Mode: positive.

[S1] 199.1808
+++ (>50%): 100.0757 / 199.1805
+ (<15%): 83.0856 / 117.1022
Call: Ion C11H23N2O+, likely [M+H]+ of C11H22N2O; structure open. Observed at 448 s.
Peak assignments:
  83.0856 = C6H11+
  100.0757 = C5H10NO+
  117.1022 = C5H13N2O+
  199.1805 = C11H23N2O+ (precursor)
Chance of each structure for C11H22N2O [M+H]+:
  7% O=CNCCCCNC1CCCCC1 (in silico)
  5% 5-(cyclohexylamino)pentanamide, NC(=O)CCCCNC1CCCCC1
  4% N-[3-(cyclohexylamino)propyl]acetamide, CC(=O)NCCCNC1CCCCC1 (in silico)
  84% other

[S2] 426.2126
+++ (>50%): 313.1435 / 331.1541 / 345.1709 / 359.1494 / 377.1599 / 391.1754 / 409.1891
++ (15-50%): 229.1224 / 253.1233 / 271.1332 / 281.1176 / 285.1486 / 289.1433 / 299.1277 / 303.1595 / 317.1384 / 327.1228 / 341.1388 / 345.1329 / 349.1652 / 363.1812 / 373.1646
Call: Ion C21H32NO8+, likely [M+NH4]+ of C21H28O8; structure open. Observed at 454 s.
Peak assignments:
  229.1224 = C15H17O2+
  281.1176 = C18H17O3+
  285.1486 = C18H21O3+
  289.1433 = C17H21O4+
  299.1277 = C18H19O4+
  303.1595 = C18H23O4+
  313.1435 = C19H21O4+
  317.1384 = C18H21O5+
  327.1228 = C19H19O5+
  331.1541 = C19H23O5+
  341.1388 = C20H21O5+
  345.1329 = C19H21O6+
  345.1709 = C20H25O5+
  349.1652 = C19H25O6+
  359.1494 = C20H23O6+
  363.1812 = C20H27O6+
  373.1646 = C21H25O6+
  377.1599 = C20H25O7+
  391.1754 = C21H27O7+

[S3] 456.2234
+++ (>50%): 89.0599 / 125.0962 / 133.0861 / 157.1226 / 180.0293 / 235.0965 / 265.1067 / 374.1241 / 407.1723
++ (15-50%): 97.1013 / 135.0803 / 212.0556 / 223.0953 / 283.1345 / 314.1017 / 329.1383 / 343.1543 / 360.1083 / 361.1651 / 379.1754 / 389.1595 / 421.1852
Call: The ion is C22H34NO9+. Observed at 454 s.
Peak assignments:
  89.0599 = C4H9O2+
  97.1013 = C7H13+
  125.0962 = C8H13O+
  133.0861 = C6H13O3+
  135.0803 = C9H11O+
  157.1226 = C9H17O2+
  180.0293 = C8H6NO4+
  212.0556 = C9H10NO5+
  235.0965 = C13H15O4+
  265.1067 = C14H17O5+
  329.1383 = C19H21O5+
  343.1543 = C20H23O5+
  361.1651 = C20H25O6+
  379.1754 = C20H27O7+
  389.1595 = C21H25O7+
  421.1852 = C22H29O8+

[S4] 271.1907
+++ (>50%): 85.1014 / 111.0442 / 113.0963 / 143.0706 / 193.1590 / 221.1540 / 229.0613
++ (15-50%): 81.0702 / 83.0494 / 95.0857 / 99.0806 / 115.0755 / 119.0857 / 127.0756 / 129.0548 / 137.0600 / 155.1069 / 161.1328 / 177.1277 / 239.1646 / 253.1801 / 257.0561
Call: Ion C15H27O4+, likely [M+H]+ of C15H26O4; structure open. Observed at 455 s.
Peak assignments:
  81.0702 = C6H9+
  83.0494 = C5H7O+
  85.1014 = C6H13+
  95.0857 = C7H11+
  99.0806 = C6H11O+
  111.0442 = C6H7O2+
  113.0963 = C7H13O+
  115.0755 = C6H11O2+
  119.0857 = C9H11+
  127.0756 = C7H11O2+
  129.0548 = C6H9O3+
  137.0600 = C8H9O2+
  143.0706 = C7H11O3+
  155.1069 = C9H15O2+
  161.1328 = C12H17+
  177.1277 = C12H17O+
  193.1590 = C13H21O+
  221.1540 = C14H21O2+
  239.1646 = C14H23O3+
  253.1801 = C15H25O3+

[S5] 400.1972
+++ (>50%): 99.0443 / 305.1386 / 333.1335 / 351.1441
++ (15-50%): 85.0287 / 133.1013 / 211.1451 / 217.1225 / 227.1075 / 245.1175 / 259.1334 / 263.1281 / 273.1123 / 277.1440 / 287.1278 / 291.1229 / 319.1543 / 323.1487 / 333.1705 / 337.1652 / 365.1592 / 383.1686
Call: Ion C19H30NO8+, likely [M+NH4]+ of C19H26O8; structure open. Observed at 456 s.
Peak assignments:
  85.0287 = C4H5O2+
  99.0443 = C5H7O2+
  133.1013 = C10H13+
  217.1225 = C14H17O2+
  259.1334 = C16H19O3+
  263.1281 = C15H19O4+
  273.1123 = C16H17O4+
  277.1440 = C16H21O4+
  287.1278 = C17H19O4+
  291.1229 = C16H19O5+
  305.1386 = C17H21O5+
  319.1543 = C18H23O5+
  323.1487 = C17H23O6+
  333.1335 = C18H21O6+
  337.1652 = C18H25O6+
  351.1441 = C18H23O7+
  365.1592 = C19H25O7+

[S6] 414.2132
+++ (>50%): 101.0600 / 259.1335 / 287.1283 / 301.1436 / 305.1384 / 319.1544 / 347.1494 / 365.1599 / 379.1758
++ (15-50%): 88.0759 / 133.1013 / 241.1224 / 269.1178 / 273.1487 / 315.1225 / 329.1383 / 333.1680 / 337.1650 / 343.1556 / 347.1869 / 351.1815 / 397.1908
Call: The ion is C20H32NO8+. Observed at 456 s.
Peak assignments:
  101.0600 = C5H9O2+
  133.1013 = C10H13+
  269.1178 = C17H17O3+
  273.1487 = C17H21O3+
  287.1283 = C17H19O4+
  301.1436 = C18H21O4+
  305.1384 = C17H21O5+
  315.1225 = C18H19O5+
  319.1544 = C18H23O5+
  329.1383 = C19H21O5+
  337.1650 = C18H25O6+
  343.1556 = C20H23O5+
  347.1494 = C19H23O6+
  351.1815 = C19H27O6+
  365.1599 = C19H25O7+
  379.1758 = C20H27O7+

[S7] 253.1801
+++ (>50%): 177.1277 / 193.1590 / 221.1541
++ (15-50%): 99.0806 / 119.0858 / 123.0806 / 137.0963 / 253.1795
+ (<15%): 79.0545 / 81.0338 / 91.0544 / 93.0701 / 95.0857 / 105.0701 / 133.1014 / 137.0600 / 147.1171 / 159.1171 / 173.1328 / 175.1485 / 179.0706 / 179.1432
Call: The ion is C15H25O3+. Observed at 456 s.
Peak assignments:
  79.0545 = C6H7+
  81.0338 = C5H5O+
  91.0544 = C7H7+
  93.0701 = C7H9+
  95.0857 = C7H11+
  99.0806 = C6H11O+
  105.0701 = C8H9+
  119.0858 = C9H11+
  123.0806 = C8H11O+
  133.1014 = C10H13+
  137.0600 = C8H9O2+
  137.0963 = C9H13O+
  147.1171 = C11H15+
  159.1171 = C12H15+
  173.1328 = C13H17+
  175.1485 = C13H19+
  177.1277 = C12H17O+
  179.1432 = C12H19O+
  193.1590 = C13H21O+
  221.1541 = C14H21O2+
  253.1795 = C15H25O3+ (precursor)

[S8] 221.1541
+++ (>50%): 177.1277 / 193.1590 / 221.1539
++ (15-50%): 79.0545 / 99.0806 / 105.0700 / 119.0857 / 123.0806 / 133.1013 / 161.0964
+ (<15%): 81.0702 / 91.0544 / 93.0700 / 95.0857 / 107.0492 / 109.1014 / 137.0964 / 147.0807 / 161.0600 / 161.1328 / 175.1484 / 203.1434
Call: The ion is C14H21O2+. Observed at 457 s.
Peak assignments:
  79.0545 = C6H7+
  81.0702 = C6H9+
  91.0544 = C7H7+
  93.0700 = C7H9+
  95.0857 = C7H11+
  99.0806 = C6H11O+
  105.0700 = C8H9+
  107.0492 = C7H7O+
  109.1014 = C8H13+
  119.0857 = C9H11+
  123.0806 = C8H11O+
  133.1013 = C10H13+
  137.0964 = C9H13O+
  147.0807 = C10H11O+
  161.0964 = C11H13O+
  161.1328 = C12H17+
  175.1484 = C13H19+
  177.1277 = C12H17O+
  193.1590 = C13H21O+
  203.1434 = C14H19O+
  221.1539 = C14H21O2+ (precursor)

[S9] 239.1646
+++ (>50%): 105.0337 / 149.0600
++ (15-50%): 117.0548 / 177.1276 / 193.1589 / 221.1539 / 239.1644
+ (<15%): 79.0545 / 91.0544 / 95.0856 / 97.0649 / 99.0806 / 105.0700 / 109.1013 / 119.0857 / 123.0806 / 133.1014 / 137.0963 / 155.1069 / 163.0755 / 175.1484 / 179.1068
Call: The ion is C14H23O3+. Observed at 457 s.
Peak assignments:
  79.0545 = C6H7+
  91.0544 = C7H7+
  95.0856 = C7H11+
  97.0649 = C6H9O+
  99.0806 = C6H11O+
  105.0337 = C7H5O+
  105.0700 = C8H9+
  109.1013 = C8H13+
  117.0548 = C5H9O3+
  119.0857 = C9H11+
  123.0806 = C8H11O+
  133.1014 = C10H13+
  137.0963 = C9H13O+
  155.1069 = C9H15O2+
  175.1484 = C13H19+
  177.1276 = C12H17O+
  179.1068 = C11H15O2+
  193.1589 = C13H21O+
  221.1539 = C14H21O2+
  239.1644 = C14H23O3+ (precursor)

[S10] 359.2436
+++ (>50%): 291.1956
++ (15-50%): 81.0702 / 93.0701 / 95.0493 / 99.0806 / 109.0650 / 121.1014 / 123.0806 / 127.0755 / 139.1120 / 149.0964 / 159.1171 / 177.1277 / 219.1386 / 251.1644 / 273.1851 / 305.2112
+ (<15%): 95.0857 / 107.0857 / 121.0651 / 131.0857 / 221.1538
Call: Ion C19H35O6+, likely [M+H]+ of C19H34O6; structure open. Likely class: Fatty Acyls. Observed at 457 s.
Peak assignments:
  81.0702 = C6H9+
  93.0701 = C7H9+
  95.0493 = C6H7O+
  95.0857 = C7H11+
  99.0806 = C6H11O+
  107.0857 = C8H11+
  109.0650 = C7H9O+
  121.0651 = C8H9O+
  121.1014 = C9H13+
  123.0806 = C8H11O+
  127.0755 = C7H11O2+
  131.0857 = C10H11+
  139.1120 = C9H15O+
  149.0964 = C10H13O+
  159.1171 = C12H15+
  177.1277 = C12H17O+
  273.1851 = C18H25O2+
  291.1956 = C18H27O3+
  305.2112 = C19H29O3+

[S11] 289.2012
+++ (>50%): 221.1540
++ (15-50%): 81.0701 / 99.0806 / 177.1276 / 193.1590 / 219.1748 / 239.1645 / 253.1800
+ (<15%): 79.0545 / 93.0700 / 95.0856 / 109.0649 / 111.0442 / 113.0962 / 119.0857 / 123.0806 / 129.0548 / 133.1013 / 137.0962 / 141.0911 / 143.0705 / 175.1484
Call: Ion C15H29O5+, likely [M+H]+ of C15H28O5; structure open. Observed at 459 s.
Peak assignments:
  79.0545 = C6H7+
  81.0701 = C6H9+
  93.0700 = C7H9+
  95.0856 = C7H11+
  99.0806 = C6H11O+
  109.0649 = C7H9O+
  111.0442 = C6H7O2+
  113.0962 = C7H13O+
  119.0857 = C9H11+
  123.0806 = C8H11O+
  129.0548 = C6H9O3+
  133.1013 = C10H13+
  137.0962 = C9H13O+
  141.0911 = C8H13O2+
  143.0705 = C7H11O3+
  175.1484 = C13H19+
  177.1276 = C12H17O+
  193.1590 = C13H21O+
  221.1540 = C14H21O2+
  239.1645 = C14H23O3+
  253.1800 = C15H25O3+

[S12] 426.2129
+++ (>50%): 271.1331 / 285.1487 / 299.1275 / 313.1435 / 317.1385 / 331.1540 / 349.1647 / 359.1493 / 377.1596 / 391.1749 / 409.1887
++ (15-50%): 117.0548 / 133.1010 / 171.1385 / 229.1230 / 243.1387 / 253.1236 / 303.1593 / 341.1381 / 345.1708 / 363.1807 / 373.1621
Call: Ion C21H32NO8+, likely [M+NH4]+ of C21H28O8; structure open. Observed at 460 s.
Peak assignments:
  117.0548 = C5H9O3+
  133.1010 = C10H13+
  171.1385 = C10H19O2+
  229.1230 = C15H17O2+
  243.1387 = C16H19O2+
  285.1487 = C18H21O3+
  299.1275 = C18H19O4+
  303.1593 = C18H23O4+
  313.1435 = C19H21O4+
  317.1385 = C18H21O5+
  331.1540 = C19H23O5+
  341.1381 = C20H21O5+
  345.1708 = C20H25O5+
  349.1647 = C19H25O6+
  359.1493 = C20H23O6+
  363.1807 = C20H27O6+
  377.1596 = C20H25O7+
  391.1749 = C21H27O7+

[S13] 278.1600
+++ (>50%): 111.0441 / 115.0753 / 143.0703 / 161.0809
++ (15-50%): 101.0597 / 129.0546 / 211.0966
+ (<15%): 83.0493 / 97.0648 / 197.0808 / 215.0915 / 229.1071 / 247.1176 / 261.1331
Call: The ion is C12H24NO6+. Observed at 461 s.
Peak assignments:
  83.0493 = C5H7O+
  97.0648 = C6H9O+
  101.0597 = C5H9O2+
  111.0441 = C6H7O2+
  115.0753 = C6H11O2+
  129.0546 = C6H9O3+
  143.0703 = C7H11O3+
  161.0809 = C7H13O4+
  211.0966 = C11H15O4+
  215.0915 = C10H15O5+
  229.1071 = C11H17O5+
  247.1176 = C11H19O6+
  261.1331 = C12H21O6+

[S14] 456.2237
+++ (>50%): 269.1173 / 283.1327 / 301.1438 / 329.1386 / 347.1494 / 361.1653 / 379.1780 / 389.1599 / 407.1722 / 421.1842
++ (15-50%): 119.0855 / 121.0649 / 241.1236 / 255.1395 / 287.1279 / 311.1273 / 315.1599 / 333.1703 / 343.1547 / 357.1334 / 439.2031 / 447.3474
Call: The ion is C22H34NO9+. Observed at 461 s.
Peak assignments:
  119.0855 = C9H11+
  121.0649 = C8H9O+
  241.1236 = C16H17O2+
  311.1273 = C19H19O4+
  315.1599 = C19H23O4+
  329.1386 = C19H21O5+
  333.1703 = C19H25O5+
  343.1547 = C20H23O5+
  347.1494 = C19H23O6+
  357.1334 = C20H21O6+
  361.1653 = C20H25O6+
  389.1599 = C21H25O7+
  407.1722 = C21H27O8+

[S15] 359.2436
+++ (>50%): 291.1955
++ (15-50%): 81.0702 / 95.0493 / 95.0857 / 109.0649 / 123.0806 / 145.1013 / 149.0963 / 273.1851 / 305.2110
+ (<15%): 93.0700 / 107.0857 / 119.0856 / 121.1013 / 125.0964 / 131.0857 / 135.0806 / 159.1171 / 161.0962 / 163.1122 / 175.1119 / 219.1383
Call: Ion C19H35O6+, likely [M+H]+ of C19H34O6; structure open. Likely class: Fatty Acyls. Observed at 464 s.
Peak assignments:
  81.0702 = C6H9+
  93.0700 = C7H9+
  95.0493 = C6H7O+
  95.0857 = C7H11+
  107.0857 = C8H11+
  109.0649 = C7H9O+
  119.0856 = C9H11+
  121.1013 = C9H13+
  123.0806 = C8H11O+
  125.0964 = C8H13O+
  131.0857 = C10H11+
  135.0806 = C9H11O+
  145.1013 = C11H13+
  149.0963 = C10H13O+
  159.1171 = C12H15+
  161.0962 = C11H13O+
  163.1122 = C11H15O+
  175.1119 = C12H15O+
  273.1851 = C18H25O2+
  291.1955 = C18H27O3+
  305.2110 = C19H29O3+

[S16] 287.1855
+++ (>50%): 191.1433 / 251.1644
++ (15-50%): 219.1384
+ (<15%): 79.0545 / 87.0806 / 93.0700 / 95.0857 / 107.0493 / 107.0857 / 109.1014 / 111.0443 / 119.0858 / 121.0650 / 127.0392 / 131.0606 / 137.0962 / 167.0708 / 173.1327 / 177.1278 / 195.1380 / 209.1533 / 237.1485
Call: Ion C15H27O5+, likely [M+H]+ of C15H26O5; structure open. Observed at 466 s.
Peak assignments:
  79.0545 = C6H7+
  87.0806 = C5H11O+
  93.0700 = C7H9+
  95.0857 = C7H11+
  107.0493 = C7H7O+
  107.0857 = C8H11+
  109.1014 = C8H13+
  111.0443 = C6H7O2+
  119.0858 = C9H11+
  121.0650 = C8H9O+
  127.0392 = C6H7O3+
  137.0962 = C9H13O+
  173.1327 = C13H17+
  177.1278 = C12H17O+
  191.1433 = C13H19O+
  195.1380 = C12H19O2+
  209.1533 = C13H21O2+
  219.1384 = C14H19O2+
  237.1485 = C14H21O3+
  251.1644 = C15H23O3+

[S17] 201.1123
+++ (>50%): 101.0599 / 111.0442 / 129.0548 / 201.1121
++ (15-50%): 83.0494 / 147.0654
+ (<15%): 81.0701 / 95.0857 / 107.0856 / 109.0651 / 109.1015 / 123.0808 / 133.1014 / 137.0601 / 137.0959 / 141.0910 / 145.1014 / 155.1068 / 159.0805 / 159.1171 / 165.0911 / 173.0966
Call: The ion is C10H17O4+. May be an in-source fragment. Observed at 466 s.
Peak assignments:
  81.0701 = C6H9+
  83.0494 = C5H7O+
  95.0857 = C7H11+
  101.0599 = C5H9O2+
  109.0651 = C7H9O+
  109.1015 = C8H13+
  111.0442 = C6H7O2+
  129.0548 = C6H9O3+
  137.0601 = C8H9O2+
  147.0654 = C6H11O4+
  201.1121 = C10H17O4+ (precursor)

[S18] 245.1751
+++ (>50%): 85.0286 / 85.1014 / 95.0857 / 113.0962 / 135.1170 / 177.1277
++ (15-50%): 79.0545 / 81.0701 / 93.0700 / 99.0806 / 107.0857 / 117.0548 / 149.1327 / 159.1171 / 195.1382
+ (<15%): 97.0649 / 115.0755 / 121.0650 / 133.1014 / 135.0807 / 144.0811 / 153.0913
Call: Ion C13H25O4+, likely [M+H]+ of C13H24O4; structure open. Observed at 472 s.
Peak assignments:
  79.0545 = C6H7+
  81.0701 = C6H9+
  85.0286 = C4H5O2+
  85.1014 = C6H13+
  93.0700 = C7H9+
  95.0857 = C7H11+
  97.0649 = C6H9O+
  99.0806 = C6H11O+
  107.0857 = C8H11+
  113.0962 = C7H13O+
  115.0755 = C6H11O2+
  117.0548 = C5H9O3+
  121.0650 = C8H9O+
  133.1014 = C10H13+
  135.1170 = C10H15+
  149.1327 = C11H17+
  159.1171 = C12H15+
  177.1277 = C12H17O+
  195.1382 = C12H19O2+

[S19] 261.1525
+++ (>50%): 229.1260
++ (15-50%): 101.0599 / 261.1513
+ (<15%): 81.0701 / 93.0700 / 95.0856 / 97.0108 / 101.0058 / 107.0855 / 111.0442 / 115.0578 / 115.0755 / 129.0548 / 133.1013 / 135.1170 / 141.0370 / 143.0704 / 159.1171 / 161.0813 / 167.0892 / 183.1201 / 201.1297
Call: The ion is C13H25O3S+. Observed at 473 s.
Peak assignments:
  81.0701 = C6H9+
  93.0700 = C7H9+
  95.0856 = C7H11+
  97.0108 = C5H5S+
  101.0058 = C4H5OS+
  101.0599 = C5H9O2+
  107.0855 = C8H11+
  111.0442 = C6H7O2+
  115.0578 = C6H11S+
  115.0755 = C6H11O2+
  129.0548 = C6H9O3+
  133.1013 = C10H13+
  135.1170 = C10H15+
  141.0370 = C7H9OS+
  143.0704 = C7H11O3+
  159.1171 = C12H15+
  167.0892 = C10H15S+
  183.1201 = C11H19S+
  229.1260 = C12H21O2S+
  261.1513 = C13H25O3S+ (precursor)

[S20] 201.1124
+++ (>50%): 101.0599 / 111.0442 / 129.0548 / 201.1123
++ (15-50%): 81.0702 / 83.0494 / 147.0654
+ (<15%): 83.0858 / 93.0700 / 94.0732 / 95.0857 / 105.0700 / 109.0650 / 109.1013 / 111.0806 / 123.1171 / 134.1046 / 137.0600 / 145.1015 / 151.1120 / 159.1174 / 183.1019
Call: The ion is C10H17O4+. Observed at 474 s.
Peak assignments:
  81.0702 = C6H9+
  83.0494 = C5H7O+
  83.0858 = C6H11+
  93.0700 = C7H9+
  95.0857 = C7H11+
  101.0599 = C5H9O2+
  105.0700 = C8H9+
  109.0650 = C7H9O+
  109.1013 = C8H13+
  111.0442 = C6H7O2+
  111.0806 = C7H11O+
  123.1171 = C9H15+
  129.0548 = C6H9O3+
  137.0600 = C8H9O2+
  147.0654 = C6H11O4+
  183.1019 = C10H15O3+
  201.1123 = C10H17O4+ (precursor)

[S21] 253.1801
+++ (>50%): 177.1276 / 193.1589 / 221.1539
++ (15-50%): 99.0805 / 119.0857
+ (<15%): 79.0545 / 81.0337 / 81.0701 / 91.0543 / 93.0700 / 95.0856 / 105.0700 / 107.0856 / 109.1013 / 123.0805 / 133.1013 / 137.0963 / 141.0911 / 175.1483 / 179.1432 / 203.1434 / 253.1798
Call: The ion is C15H25O3+. Likely class: Fatty Acyls. Observed at 475 s.
Peak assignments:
  79.0545 = C6H7+
  81.0337 = C5H5O+
  81.0701 = C6H9+
  91.0543 = C7H7+
  93.0700 = C7H9+
  95.0856 = C7H11+
  99.0805 = C6H11O+
  105.0700 = C8H9+
  109.1013 = C8H13+
  119.0857 = C9H11+
  123.0805 = C8H11O+
  133.1013 = C10H13+
  137.0963 = C9H13O+
  141.0911 = C8H13O2+
  175.1483 = C13H19+
  177.1276 = C12H17O+
  179.1432 = C12H19O+
  193.1589 = C13H21O+
  203.1434 = C14H19O+
  221.1539 = C14H21O2+
  253.1798 = C15H25O3+ (precursor)

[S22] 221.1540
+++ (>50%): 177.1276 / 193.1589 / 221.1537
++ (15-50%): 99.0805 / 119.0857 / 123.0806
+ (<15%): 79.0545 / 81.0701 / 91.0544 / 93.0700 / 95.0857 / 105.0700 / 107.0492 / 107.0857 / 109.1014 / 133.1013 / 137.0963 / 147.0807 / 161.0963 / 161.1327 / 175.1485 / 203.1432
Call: The ion is C14H21O2+. Observed at 476 s.
Peak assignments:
  79.0545 = C6H7+
  81.0701 = C6H9+
  91.0544 = C7H7+
  93.0700 = C7H9+
  95.0857 = C7H11+
  99.0805 = C6H11O+
  105.0700 = C8H9+
  107.0492 = C7H7O+
  107.0857 = C8H11+
  109.1014 = C8H13+
  119.0857 = C9H11+
  123.0806 = C8H11O+
  133.1013 = C10H13+
  137.0963 = C9H13O+
  147.0807 = C10H11O+
  161.0963 = C11H13O+
  161.1327 = C12H17+
  175.1485 = C13H19+
  177.1276 = C12H17O+
  193.1589 = C13H21O+
  203.1432 = C14H19O+
  221.1537 = C14H21O2+ (precursor)

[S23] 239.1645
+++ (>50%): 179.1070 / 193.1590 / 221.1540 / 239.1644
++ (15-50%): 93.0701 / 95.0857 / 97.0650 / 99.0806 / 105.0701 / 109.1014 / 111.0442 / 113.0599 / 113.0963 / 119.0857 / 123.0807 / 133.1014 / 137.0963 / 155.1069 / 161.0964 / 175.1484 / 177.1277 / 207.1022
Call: The ion is C14H23O3+. Observed at 476 s.
Peak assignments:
  93.0701 = C7H9+
  95.0857 = C7H11+
  97.0650 = C6H9O+
  99.0806 = C6H11O+
  105.0701 = C8H9+
  109.1014 = C8H13+
  111.0442 = C6H7O2+
  113.0599 = C6H9O2+
  113.0963 = C7H13O+
  119.0857 = C9H11+
  123.0807 = C8H11O+
  133.1014 = C10H13+
  137.0963 = C9H13O+
  155.1069 = C9H15O2+
  161.0964 = C11H13O+
  175.1484 = C13H19+
  177.1277 = C12H17O+
  179.1070 = C11H15O2+
  193.1590 = C13H21O+
  221.1540 = C14H21O2+
  239.1644 = C14H23O3+ (precursor)

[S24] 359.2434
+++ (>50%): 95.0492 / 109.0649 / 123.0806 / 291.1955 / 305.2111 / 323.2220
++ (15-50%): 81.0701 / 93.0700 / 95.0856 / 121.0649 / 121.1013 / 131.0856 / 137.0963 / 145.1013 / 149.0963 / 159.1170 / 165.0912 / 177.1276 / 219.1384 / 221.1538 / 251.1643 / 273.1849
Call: Ion C19H35O6+, likely [M+H]+ of C19H34O6; structure open. Likely class: Fatty Acyls. Observed at 476 s.
Peak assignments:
  81.0701 = C6H9+
  93.0700 = C7H9+
  95.0492 = C6H7O+
  95.0856 = C7H11+
  109.0649 = C7H9O+
  121.0649 = C8H9O+
  121.1013 = C9H13+
  123.0806 = C8H11O+
  131.0856 = C10H11+
  137.0963 = C9H13O+
  145.1013 = C11H13+
  149.0963 = C10H13O+
  159.1170 = C12H15+
  165.0912 = C10H13O2+
  177.1276 = C12H17O+
  273.1849 = C18H25O2+
  291.1955 = C18H27O3+
  305.2111 = C19H29O3+
  323.2220 = C19H31O4+

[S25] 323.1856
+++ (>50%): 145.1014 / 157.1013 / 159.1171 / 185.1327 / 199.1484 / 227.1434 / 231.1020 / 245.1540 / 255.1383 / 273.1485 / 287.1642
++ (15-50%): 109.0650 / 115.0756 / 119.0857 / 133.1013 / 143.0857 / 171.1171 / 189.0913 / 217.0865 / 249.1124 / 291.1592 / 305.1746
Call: The ion is C18H27O5+. Observed at 477 s.
Peak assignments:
  109.0650 = C7H9O+
  115.0756 = C6H11O2+
  119.0857 = C9H11+
  133.1013 = C10H13+
  143.0857 = C11H11+
  145.1014 = C11H13+
  157.1013 = C12H13+
  159.1171 = C12H15+
  171.1171 = C13H15+
  185.1327 = C14H17+
  189.0913 = C12H13O2+
  199.1484 = C15H19+
  227.1434 = C16H19O+
  245.1540 = C16H21O2+
  249.1124 = C14H17O4+
  255.1383 = C17H19O2+
  273.1485 = C17H21O3+
  287.1642 = C18H23O3+
  291.1592 = C17H23O4+
  305.1746 = C18H25O4+

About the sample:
Source given for the study: environmental samples
MS platform: Q Exactive
Preparation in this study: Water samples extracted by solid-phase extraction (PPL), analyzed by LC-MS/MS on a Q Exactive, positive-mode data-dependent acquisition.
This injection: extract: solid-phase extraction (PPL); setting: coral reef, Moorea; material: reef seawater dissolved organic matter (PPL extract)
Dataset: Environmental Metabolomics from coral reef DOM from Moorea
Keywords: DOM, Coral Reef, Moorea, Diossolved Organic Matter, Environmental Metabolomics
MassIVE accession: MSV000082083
